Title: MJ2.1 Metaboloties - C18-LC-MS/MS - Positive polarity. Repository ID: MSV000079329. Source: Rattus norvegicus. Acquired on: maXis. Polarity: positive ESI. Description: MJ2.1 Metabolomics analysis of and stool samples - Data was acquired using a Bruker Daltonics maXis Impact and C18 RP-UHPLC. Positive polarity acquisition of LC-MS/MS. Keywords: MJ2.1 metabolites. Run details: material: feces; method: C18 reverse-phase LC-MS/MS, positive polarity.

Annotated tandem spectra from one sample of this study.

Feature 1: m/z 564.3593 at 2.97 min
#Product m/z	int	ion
89.0597	10000	C4H9O2+
133.0859	6748	C6H13O3+
86.0963	4792
70.0655	2737
177.1123	1879	C8H17O4+
72.0811	1116
84.0809	905
120.0807	861
136.0759	739
87.0441	709	C4H7O2+
140.0679	609
459.1389	560
156.0221	558
84.0445	542
Annotation: Ion formula C24H54NO13+; adduct and structure open. Likely class: Organooxygen compounds.

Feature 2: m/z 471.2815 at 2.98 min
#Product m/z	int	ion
86.0964	10000	C5H12N+
243.1337	6665	C11H19N2O4+
215.1391	3101	C10H19N2O3+
116.0705	2903	C5H10NO2+
70.0654	2859	C4H8N+
229.1547	2203	C11H21N2O3+
72.0810	1123	C4H10N+
356.2184	845	C17H30N3O5+
129.1020	739	C6H13N2O+
101.0708	734	C4H9N2O+
197.1279	707	C10H17N2O2+
242.1494	632	C11H20N3O3+
Annotation: Ion C22H39N4O7+, likely [M+H]+ of C22H38N4O7; structure open.

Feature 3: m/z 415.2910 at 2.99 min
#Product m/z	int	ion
86.0965	10000	C5H12N+
72.0810	3518	C4H10N+
70.0654	1777	C4H8N+
185.1278	1420	C9H17N2O2+
157.1337	1124	C8H17N2O+
185.1650	1097	C10H21N2O+
272.1746	1095
143.1178	1003	C7H15N2O+
129.1022	994	C6H13N2O+
171.1127	960	C8H15N2O2+
84.0809	888	C5H10N+
116.0702	647	C5H10NO2+
231.1702	433	C11H23N2O3+
110.0713	421	C5H8N3+
Annotation: Ion C20H39N4O5+, likely [M+H]+ of C20H38N4O5; structure open. Likely class: Polypeptides.
Ranked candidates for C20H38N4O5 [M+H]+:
  0.07 CCC(C)C(NC(=O)C(NC(=O)C(NC(=O)C(C)N)C(C)CC)C(C)C)C(=O)O (in silico)
  0.03 CCC(C)C(NC(=O)C(C)N)C(=O)NC(C(=O)NC(CC(C)C)C(=O)O)C(C)C (in silico)
  0.90 something else

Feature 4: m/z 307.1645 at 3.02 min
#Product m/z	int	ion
164.0706	10000	C9H10NO2+
138.0912	3066	C8H12NO+
182.0813	2544	C9H12NO3+
124.0758	2493	C7H10NO+
289.1539	2291	C16H21N2O3+ (H2O lost)
152.0705	1555	C8H10NO2+
81.0699	1229	C6H9+
136.0757	944	C8H10NO+
166.0862	940	C9H12NO2+
181.1056	801
170.0809	641	C8H12NO3+
86.0965	603	C5H12N+
126.0911	478	C7H12NO+
Annotation: Ion formula C16H23N2O4+; adduct and structure open.

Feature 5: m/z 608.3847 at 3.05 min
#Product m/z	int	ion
89.0597	10000	C4H9O2+
133.0858	6128	C6H13O3+
177.1125	2278	C8H17O4+
86.0966	2101
87.0442	1278	C4H7O2+
70.0655	1190
72.0811	1179
129.1018	570
120.0811	559
140.0684	472
131.0702	447	C6H11O3+
Annotation: Ion formula C26H58NO14+; adduct and structure open. Likely class: Organooxygen compounds.

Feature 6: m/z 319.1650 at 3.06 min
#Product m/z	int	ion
319.1649	10000	C17H23N2O4+ (precursor)
301.1539	8706	C17H21N2O3+ (H2O lost)
257.1647	7959	C16H21N2O+ (CH2O3 lost)
246.1364	2754	C14H18N2O2+•
283.1427	2080	C17H19N2O2+ (2 H2O lost)
247.1436	1619	C14H19N2O2+ (C3H4O2 lost)
150.0918	1350	C9H12NO+
195.0891	1074	C10H13NO3+•
196.0969	1068	C10H14NO3+
120.0808	1049	C8H10N+
86.0965	1046	C5H12N+
256.1333	1045	C16H18NO2+ (CH5NO2 lost)
124.0757	988	C7H10NO+
258.1684	934
Annotation: Ion C17H23N2O4+, likely [M+H]+ of C17H22N2O4; structure open.

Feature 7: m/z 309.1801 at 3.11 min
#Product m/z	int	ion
126.0913	10000	C7H12NO+
291.1695	5635	C16H23N2O3+ (H2O lost)
83.0856	3628	C6H11+
166.0862	3098	C9H12NO2+
55.0547	1091	C4H7+
309.1801	1030	C16H25N2O4+ (precursor)
292.1747	532
127.0947	435
138.0912	406	C8H12NO+
Annotation: Best ion formula, uncertain: C16H25N2O4+. This ion alone may not settle the call.

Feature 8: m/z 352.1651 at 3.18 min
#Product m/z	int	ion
159.0917	10000	C10H11N2+ tryptophan immonium
335.1381	4678	C20H19N2O3+ (NH3 lost)
144.0808	4050	C10H10N+
130.0651	3223	C9H8N+ indolylmethyl (quinolinium)
132.0809	2457	C9H10N+
170.0599	2111	C11H8NO+
120.0805	1844	C8H10N+ phenylalanine immonium
86.0964	1121
146.0602	471	C9H8NO+
Annotation: Level 2: Trp-Phe | C20H21N3O3 | [M+H]+ | NC(Cc1c[nH]c2ccccc12)C(=O)NC(Cc1ccccc1)C(=O)O. Compound class: Organic acids and derivatives / Carboxylic acids and derivatives.

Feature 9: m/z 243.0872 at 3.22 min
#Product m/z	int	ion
243.0875	10000	C12H11N4O2+ (precursor)
216.0770	1650	C11H10N3O2+ (HCN lost)
172.0869	1471	C10H10N3+ (C2HNO2 lost)
200.0822	262	C11H10N3O+ (HNCO lost)
218.0928	152
198.0662	85	C11H8N3O+ (CH3NO lost)
86.0961	78
107.0494	71
194.7945	70
95.0855	67
Annotation: [M+H]+ of lumichrome (C12H10N4O2); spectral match. Cc1cc2nc3nc(O)nc(O)c3nc2cc1C. (Organoheterocyclic compounds / Pteridines and derivatives)

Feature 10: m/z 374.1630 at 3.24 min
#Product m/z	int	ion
259.1326	10000	C16H19O3+
321.1152	8398	C17H21O4S+ (2 H2O + NH3 lost)
186.1038	2751	C13H14O+•
241.1221	1835	C16H17O2+
293.1194	1467	C16H21O3S+ (CH7NO3 lost)
86.0966	1123
260.1352	756
265.0891	735	C14H17O3S+
322.1184	729
214.1354	702
241.0529	563	C11H13O4S+
199.1116	529	C14H15O+
242.1285	500
213.1285	449	C15H17O+
Annotation: Ion C17H28NO6S+, likely [M+NH4]+ of C17H24O6S; structure open.

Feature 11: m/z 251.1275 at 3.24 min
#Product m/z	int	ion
193.0859	10000	C11H13O3+ (C3H6O lost)
191.1066	8984	C12H15O2+ (C2H4O2 lost)
149.0959	6182	C10H13O+
205.1226	1860	C13H17O2+ (CH2O2 lost)
251.1260	1556	C14H19O4+ (precursor)
233.1173	1470	C14H17O3+ (H2O lost)
187.1118	1254	C13H15O+ (CH2O2 + H2O lost)
151.0759	659	C9H11O2+
147.0804	567	C10H11O+
173.0963	464	C12H13O+ (C2H6O3 lost)
175.0761	436	C11H11O2+ (C3H8O2 lost)
109.0639	404	C7H9O+
Annotation: Ion C14H19O4+, likely [M+H]+ of C14H18O4; structure open.

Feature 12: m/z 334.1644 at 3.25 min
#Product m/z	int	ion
281.1166	10000	C18H17O3+ (2 H2O + NH3 lost)
133.0647	4819	C9H9O+
107.0491	3003	C7H7O+
187.0752	2200	C12H11O2+
263.1064	1582	C18H15O2+ (H9NO3 lost)
205.0857	1188	C12H13O3+
282.1202	984
145.0648	916	C10H9O+
239.1067	703	C16H15O2+ (C2H9NO3 lost)
161.0596	594	C10H9O2+
179.0701	460	C10H11O3+
316.1900	415
Annotation: Ion C18H24NO5+, likely [M+NH4]+ of C18H20O5; structure open.

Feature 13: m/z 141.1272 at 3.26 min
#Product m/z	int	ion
71.0494	10000	C4H7O+ (C5H10 lost)
113.9637	3223
131.9741	2290
74.0967	1627
72.9374	1346
141.1273	1155	C9H17O+ (precursor)
90.9476	1105
112.0866	754
97.0284	526
56.9427	524
85.0761	464
Annotation: Ion C9H17O+, likely [M+H]+ of C9H16O; structure open. Likely class: Organooxygen compounds.
Ranked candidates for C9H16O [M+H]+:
  0.47 3-nonen-2-one, CCCCCC=CC(C)=O
  0.09 nona-1,3-dien-1-ol, CCCCCC=CC=CO
  0.07 6-methylocta-1,3-dien-1-ol, CCC(C)CC=CC=CO
  0.03 6-methyloct-3-en-2-one, CCC(C)CC=CC(C)=O
  0.34 something else

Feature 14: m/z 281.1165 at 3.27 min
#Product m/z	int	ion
281.1165	10000	C18H17O3+ (precursor)
107.0492	9121	C7H7O+
187.0754	2678	C12H11O2+ (C6H6O lost)
133.0648	2434	C9H9O+
263.1060	2384	C18H15O2+ (H2O lost)
161.0600	1565	C10H9O2+
145.0650	1517	C10H9O+
239.1062	936	C16H15O2+ (C2H2O lost)
Annotation: Ion formula C18H17O3+; adduct and structure open.

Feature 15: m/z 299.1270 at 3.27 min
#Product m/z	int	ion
281.1161	10000	C18H17O3+ (H2O lost)
107.0491	5737	C7H7O+
133.0648	5552	C9H9O+
263.1064	5029	C18H15O2+ (2 H2O lost)
187.0752	3630	C12H11O2+
145.0649	2578	C10H9O+
161.0593	2418	C10H9O2+
239.1068	1552	C16H15O2+ (C2H4O2 lost)
205.0855	1488	C12H13O3+ (C6H6O lost)
179.0700	1229	C10H11O3+
282.1208	686
105.0695	504
95.0854	477
281.1440	461
Annotation: C18H18O4, seen as [M+H]+. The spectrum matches Enterolactone, O=C1OCC(Cc2cccc(O)c2)C1Cc1cccc(O)c1 (MSI level 2). Compound class: Furanoid lignans.

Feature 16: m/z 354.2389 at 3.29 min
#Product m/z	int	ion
291.1697	10000	C16H23N2O3+ (C2H9NO lost)
126.0913	9590	C7H12NO+
309.1803	4863	C16H25N2O4+ (C2H7N lost)
166.0861	4045	C9H12NO2+
83.0855	2423	C6H11+
354.2375	1741	C18H32N3O4+ (precursor)
86.0966	1614	C5H12N+
55.0548	1014	C4H7+
84.0808	796	C5H10N+
292.1721	782
170.1177	743	C9H16NO2+
81.0700	614	C6H9+
145.1010	599	C11H13+
133.1011	591	C10H13+
Annotation: Ion formula C18H32N3O4+; adduct and structure open.

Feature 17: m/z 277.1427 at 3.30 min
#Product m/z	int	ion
259.1325	10000	C16H19O3+ (H2O lost)
199.1116	5825	C14H15O+ (C2H6O3 lost)
241.1221	3936	C16H17O2+ (2 H2O lost)
145.0648	3865	C10H9O+
277.1425	2883	C16H21O4+ (precursor)
163.0754	2690	C10H11O2+
213.1634	2393
213.1276	2300	C15H17O+ (CH2O2 + H2O lost)
186.1040	2112	C13H14O+•
135.0805	1178	C9H11O+
231.1744	1115
171.1171	1060	C13H15+
159.0809	1025	C11H11O+
171.0805	827	C12H11O+
Annotation: Ion formula C16H21O4+; adduct and structure open.

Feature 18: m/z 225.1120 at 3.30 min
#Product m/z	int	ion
137.0596	10000	C8H9O2+ (C4H8O2 lost)
207.1016	2659	C12H15O3+ (H2O lost)
179.1066	2061	C11H15O2+ (CH2O2 lost)
161.0959	1953	C11H13O+ (CH2O2 + H2O lost)
162.0070	751
84.9597	457
165.0910	428	C10H13O2+ (C2H4O2 lost)
Annotation: Ion C12H17O4+, likely [M+H]+ of C12H16O4; structure open.

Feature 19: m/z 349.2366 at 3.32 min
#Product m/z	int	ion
289.1791	10000	C18H25O3+ (C3H8O lost)
147.1164	6162	C11H15+
349.2390	5649	C21H33O4+ (precursor)
243.1738	5488	C17H23O+
331.2286	4138
107.0852	3669	C8H11+
145.1010	3149	C11H13+
95.0855	2983	C7H11+
105.0699	2861	C8H9+
225.1637	2773
313.2158	2339	C21H29O2+ (2 H2O lost)
159.1165	2322	C12H15+
331.1899	2273
313.1787	2242
Annotation: Ion formula C21H33O4+; adduct and structure open.

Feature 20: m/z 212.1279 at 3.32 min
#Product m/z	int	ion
126.0912	10000	C7H12NO+ (C4H6O2 lost)
83.0856	6816	C6H11+
212.1278	5391	C11H18NO3+ (precursor)
194.1173	3975	C11H16NO2+ (H2O lost)
55.0547	2883	C4H7+
166.1226	1981	C10H16NO+ (CH2O2 lost)
138.1277	1376	C9H16N+ (C2H2O3 lost)
147.1167	1184
81.0700	1040	C6H9+
124.1119	921	C8H14N+ (C3H4O3 lost)
69.0700	797	C5H9+
97.1011	452	C7H13+
157.1014	426
152.1067	423	C9H14NO+ (C2H4O2 lost)
Annotation: Ion formula C11H18NO3+; adduct and structure open.

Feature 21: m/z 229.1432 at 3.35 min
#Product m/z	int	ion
147.1167	10000	C11H15+ (CH6O4 lost)
229.1433	9253	C12H21O4+ (precursor)
165.1273	4824	C11H17O+ (CH2O2 + H2O lost)
81.0700	2839	C6H9+
123.1167	2651	C9H15+
175.1116	2437	C12H15O+ (3 H2O lost)
157.1012	1704	C12H13+ (H8O4 lost)
119.0854	1683	C9H11+
105.0698	1606	C8H9+
121.1011	1587	C9H13+
193.1221	1113	C12H17O2+ (2 H2O lost)
91.0541	1033	C7H7+
97.0647	892	C6H9O+
107.0854	745	C8H11+
Annotation: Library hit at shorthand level: FA 12:2;O2 | C12H20O4 | [M+H]+. Belongs to fatty acid.

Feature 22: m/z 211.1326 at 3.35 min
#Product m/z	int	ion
147.1167	10000	C11H15+ (CH2O2 + H2O lost)
81.0700	4819	C6H9+
119.0855	3418	C9H11+ (C3H8O3 lost)
123.1168	3328	C9H15+ (C3H4O3 lost)
105.0699	3262	C8H9+
157.1012	2979	C12H13+ (3 H2O lost)
175.1119	2974	C12H15O+ (2 H2O lost)
91.0542	2861	C7H7+
165.1276	2661	C11H17O+ (CH2O2 lost)
121.1011	2177	C9H13+ (C3H6O3 lost)
149.0597	1823	C9H9O2+ (C3H10O lost)
105.0335	1681	C7H5O+
97.0648	1527	C6H9O+
83.0857	1376	C6H11+
Annotation: Ion formula C12H19O3+; adduct and structure open. Possibly formed in the source.

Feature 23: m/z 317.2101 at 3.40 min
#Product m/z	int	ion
317.2104	10000	C20H29O3+ (precursor)
271.2047	4626	C19H27O+ (CH2O2 lost)
299.2008	1757	C20H27O2+ (H2O lost)
95.0855	1720	C7H11+
107.0854	1638	C8H11+
215.1438	1494	C15H19O+
109.1010	1436	C8H13+
123.1167	1327	C9H15+
81.0699	1270	C6H9+
67.0545	1105	C5H7+
145.1007	1098	C11H13+
253.1961	1050	C19H25+ (CH2O2 + H2O lost)
69.0700	1047	C5H9+
119.0850	1028	C9H11+
Annotation: The ion is best explained as C20H29O3+.

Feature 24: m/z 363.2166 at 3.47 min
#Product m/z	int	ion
299.2000	10000	C20H27O2+ (CH2O2 + H2O lost)
317.2101	4910	C20H29O3+ (CH2O2 lost)
281.1891	4421	C20H25O+ (CH6O4 lost)
149.0959	2896	C10H13O+
327.1939	2866	C21H27O3+ (2 H2O lost)
133.1013	2639	C10H13+
105.0696	2455	C8H9+
163.1115	2156	C11H15O+
145.1014	2119	C11H13+
81.0700	2000	C6H9+
131.0859	1993	C10H11+
119.0854	1943	C9H11+
93.0696	1917	C7H9+
95.0854	1895	C7H11+
Annotation: Ion C21H31O5+, likely [M+H]+ of C21H30O5; structure open.

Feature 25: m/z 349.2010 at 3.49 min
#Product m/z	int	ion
331.1905	10000	C20H27O4+ (H2O lost)
349.2007	8525	C20H29O5+ (precursor)
243.1743	4185	C17H23O+
267.2103	3330
121.0648	3145	C8H9O+
285.1850	2861	C19H25O2+ (CH2O2 + H2O lost)
95.0856	2629	C7H11+
313.2154	2546
225.1636	2139	C17H21+
121.1009	1953	C9H13+
271.1694	1901	C18H23O2+ (C2H6O3 lost)
161.0959	1835	C11H13O+
331.2268	1815
109.1010	1794	C8H13+
Annotation: Ion formula C20H29O5+; adduct and structure open.

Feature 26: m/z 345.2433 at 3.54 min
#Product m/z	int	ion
253.1947	10000	C19H25+ (C3H8O3 lost)
327.2312	9707	C22H31O2+ (H2O lost)
345.2423	6382	C22H33O3+ (precursor)
159.1168	4465	C12H15+
81.0700	3579	C6H9+
173.1325	3047	C13H17+
145.1010	2629	C11H13+
147.1167	2603	C11H15+
121.1012	2500	C9H13+
105.0698	2427	C8H9+
161.1324	2334	C12H17+
135.1165	2139	C10H15+
107.0854	1901	C8H11+
281.2251	1896
Annotation: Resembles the [M+H]+ spectrum of androstanedione (CC12CCC3C(CCC4CC(=O)CCC43C)C1CCC2=O, m/z 289.2162); the precursor differs by +C3H4O. That gives C22H32O3 ([M+H]+). Treat the relationship as a lead only.

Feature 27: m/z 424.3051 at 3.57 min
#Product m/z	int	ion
335.2364	10000	C24H31O+ (H11NO4 lost)
353.2470	6221	C24H33O2+ (H9NO3 lost)
100.0755	5166	C5H10NO+
352.2635	3108	C24H34NO+ (H8O4 lost)
370.2731	2903	C24H36NO2+ (3 H2O lost)
406.2948	2888	C24H40NO4+ (H2O lost)
211.1474	2428	C16H19+
95.0854	2410	C7H11+
81.0699	2017	C6H9+
157.1015	2012	C12H13+
86.0965	1923	C5H12N+
121.1008	1693	C9H13+
317.2264	1166
251.1792	1136
Annotation: Ion formula C24H42NO5+; adduct and structure open. Likely class: Steroids and steroid derivatives.

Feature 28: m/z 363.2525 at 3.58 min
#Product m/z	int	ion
345.2424	10000	C22H33O3+ (H2O lost)
327.2307	6182	C22H31O2+ (2 H2O lost)
253.1947	4465
159.1167	2281	C12H15+
81.0700	2112	C6H9+
105.0699	1929	C8H9+
147.1166	1825	C11H15+
135.1166	1775	C10H15+
145.1011	1763	C11H13+
133.1009	1725	C10H13+
107.0854	1499	C8H11+
121.1011	1434	C9H13+
161.1324	1428	C12H17+
95.0853	1425	C7H11+
Annotation: Level 3: related to the [M+H-H2O]+ ion of aphidicolin, CC1(CO)C(O)CCC2(C)C1CCC1CC3CC12CCC3(O)CO, with +C2H2O (+42.0106 Da). Ion formula C22H35O4+. The scaffold is a hypothesis.

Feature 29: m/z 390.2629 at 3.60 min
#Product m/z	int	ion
255.2102	10000	C19H27+
149.0233	8999	C8H5O3+
273.2208	8203	C19H29O+
147.1166	7759	C11H15+
81.0700	4878	C6H9+
161.1326	4404	C12H17+
353.2477	4348
135.1167	3718	C10H15+
121.1008	3540	C9H13+
107.0854	3430	C8H11+
133.1012	3320	C10H13+
145.1003	3293	C11H13+
159.1164	3254	C12H15+
95.0855	3223	C7H11+
Annotation: Ion formula C23H36NO4+; adduct and structure open.

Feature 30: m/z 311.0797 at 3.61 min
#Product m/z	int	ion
311.0800	10000	C12H15N4O4S+ (precursor)
156.0768	7144	C6H10N3O2+
156.0113	6294	C6H6NO2S+
108.0443	3022	C6H6NO+
245.1031	1787	C12H13N4O2+ (H2O2S lost)
92.0494	1547	C6H6N+
218.0230	1048	C6H8N3O4S+ (C6H7N lost)
155.0689	476
173.0583	297
230.0796	291
Annotation: C12H14N4O4S, seen as [M+H]+. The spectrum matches Sulfadimethoxine, COc1cc(NS(=O)(=O)c2ccc(N)cc2)nc(OC)n1 (MSI level 2). The isomer Sulfadoxine (COc1ncnc(NS(=O)(=O)c2ccc(N)cc2)c1OC) fits about as well. (Benzene and substituted derivatives)

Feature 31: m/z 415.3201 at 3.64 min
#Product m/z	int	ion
415.3216	10000	C27H43O3+ (precursor)
109.1011	9565	C8H13+
397.3107	9541	C27H41O2+ (H2O lost)
81.0699	4832	C6H9+
379.3010	4053	C27H39O+ (2 H2O lost)
393.1104	3838
147.1168	3740	C11H15+
271.2057	3723	C19H27O+
107.0855	3462	C8H11+
159.1169	3333	C12H15+
95.0855	3181	C7H11+
145.1014	2727	C11H13+
157.1014	1907	C12H13+
253.1946	1880	C19H25+
Annotation: Ion formula C27H43O3+; adduct and structure open.

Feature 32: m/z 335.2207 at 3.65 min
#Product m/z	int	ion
147.1167	10000	C11H15+
253.1948	6523	C19H25+ (CH6O4 lost)
289.2152	6406	C19H29O2+ (CH2O2 lost)
271.2052	6230	C19H27O+ (CH2O2 + H2O lost)
210.1126	5044
145.1009	4207	C11H13+
133.1012	4167	C10H13+
299.1995	3713	C20H27O2+ (2 H2O lost)
95.0857	3367	C7H11+
109.1012	3296	C8H13+
302.1609	2986
131.0855	2861	C10H11+
149.1323	2681	C11H17+
255.2106	2607	C19H27+ (CH4O4 lost)
Annotation: Ion C20H31O4+, likely [M+H]+ of C20H30O4; structure open.
Ranked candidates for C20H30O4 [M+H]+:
  0.17 Agathic acid, C=C1CCC2C(C)(C(=O)O)CCCC2(C)C1CCC(C)=CC(=O)O
  0.11 C=CC1(C)CC(O)C2(CCC3C(C)(C(=O)O)CCCC3(C)C2=O)C1
  0.07 CC1(C(=O)O)CCCC2(C)C3CCC4CC3(CCC12)CC4C(=O)O
  0.65 something else

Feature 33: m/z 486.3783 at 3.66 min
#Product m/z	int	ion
415.3216	10000	C27H43O3+ (H9NO3 lost)
397.3107	7383	C27H41O2+ (H11NO4 lost)
379.3005	4312
109.1010	3174	C8H13+
81.0701	2195	C6H9+
95.0856	2068	C7H11+
271.2056	1913
107.0855	1746	C8H11+
159.1167	1677	C12H15+
253.1954	1523	C19H25+
133.1009	1455	C10H13+
157.1013	1327	C12H13+
161.1330	1248	C12H17+
145.1012	877	C11H13+
Annotation: Ion C27H52NO6+, likely [M+NH4]+ of C27H48O6; structure open. Likely class: Steroids and steroid derivatives.
